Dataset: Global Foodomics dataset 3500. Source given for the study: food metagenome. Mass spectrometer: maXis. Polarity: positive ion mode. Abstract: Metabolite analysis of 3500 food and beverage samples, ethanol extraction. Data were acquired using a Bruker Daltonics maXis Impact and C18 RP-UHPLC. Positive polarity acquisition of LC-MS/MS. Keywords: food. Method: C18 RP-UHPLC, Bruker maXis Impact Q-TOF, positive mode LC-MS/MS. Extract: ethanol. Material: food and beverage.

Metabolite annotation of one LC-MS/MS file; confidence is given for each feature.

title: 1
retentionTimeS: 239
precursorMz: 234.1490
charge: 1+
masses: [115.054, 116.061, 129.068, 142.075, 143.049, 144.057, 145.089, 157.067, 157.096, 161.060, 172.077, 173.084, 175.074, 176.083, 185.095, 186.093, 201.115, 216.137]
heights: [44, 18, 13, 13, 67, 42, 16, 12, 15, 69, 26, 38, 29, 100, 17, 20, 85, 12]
label: ["C9H7+", "C9H8+•", null, null, null, "C10H8O+•", "C10H11N+•", null, null, "C10H9O2+ (C4H11N lost)", null, "C11H11NO+•", "C11H11O2+ (C3H9N lost)", "C11H12O2+•", null, null, "C13H15NO+•", "C14H18NO+ (H2O lost)"]
Composition C14H20NO2+; not identified further.

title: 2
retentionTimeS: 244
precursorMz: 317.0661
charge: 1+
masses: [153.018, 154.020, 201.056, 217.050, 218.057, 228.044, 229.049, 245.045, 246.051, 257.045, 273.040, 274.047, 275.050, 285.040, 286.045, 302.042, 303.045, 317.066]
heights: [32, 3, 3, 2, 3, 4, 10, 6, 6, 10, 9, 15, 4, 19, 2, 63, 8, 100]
label: ["C7H5O4+", null, null, null, null, null, "C13H9O4+ (C3H4O3 lost)", "C13H9O5+ (C3H4O2 lost)", null, "C14H9O5+ (C2H4O2 lost)", "C14H9O6+ (C2H4O lost)", "C14H10O6+•", null, "C15H9O6+ (CH4O lost)", null, "C15H10O7+•", null, "C16H13O7+ precursor"]
Composition C16H13O7+; not identified further. Class: Flavonoids.

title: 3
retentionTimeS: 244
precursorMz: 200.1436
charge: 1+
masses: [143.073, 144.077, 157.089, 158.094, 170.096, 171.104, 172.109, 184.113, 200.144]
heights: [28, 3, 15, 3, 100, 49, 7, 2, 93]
label: ["C10H9N+•", null, "C11H11N+•", null, "C12H12N+ (C2H6 lost)", "C12H13N+•", null, null, "C14H18N+ precursor"]
Ion C14H18N+, likely [M+H]+ of C14H17N; structure open. Class: Quinolines and derivatives.

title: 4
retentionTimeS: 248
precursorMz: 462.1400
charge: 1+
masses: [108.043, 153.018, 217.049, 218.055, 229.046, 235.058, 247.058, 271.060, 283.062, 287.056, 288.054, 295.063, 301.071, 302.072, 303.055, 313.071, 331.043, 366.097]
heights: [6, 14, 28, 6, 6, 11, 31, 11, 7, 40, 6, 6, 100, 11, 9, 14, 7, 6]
label: ["C6H6NO+", "C7H5O4+", "C12H9O4+", null, null, null, null, "C15H11O5+", null, "C15H11O6+", null, null, "C16H13O6+", null, null, "C17H13O6+", null, "C20H16NO6+ (C2H8O4 lost)"]
Composition C22H24NO10+; not identified further.

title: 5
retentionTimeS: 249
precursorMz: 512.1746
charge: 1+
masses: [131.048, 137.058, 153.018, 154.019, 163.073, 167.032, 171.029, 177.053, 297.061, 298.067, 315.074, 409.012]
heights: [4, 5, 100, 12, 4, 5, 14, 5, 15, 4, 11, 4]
label: [null, null, "C7H5O4+", null, null, null, "C7H7O5+", null, "C13H13O8+", null, "C16H13NO6+•", null]
Ion C23H30NO12+, likely [M+NH4]+ of C23H26O12; structure open. Class: Organooxygen compounds.
Structure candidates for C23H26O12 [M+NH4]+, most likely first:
- pimentol, C=CCc1cc(OC)c(O)c(OC2OC(COC(=O)c3cc(O)c(O)c(O)c3)C(O)C(O)C2O)c1, p=12%
- COC(=O)CCc1ccc(OC2OC(COC(=O)c3cc(O)c(O)c(O)c3)C(O)C(O)C2O)cc1, p=5%
- other, p=83%
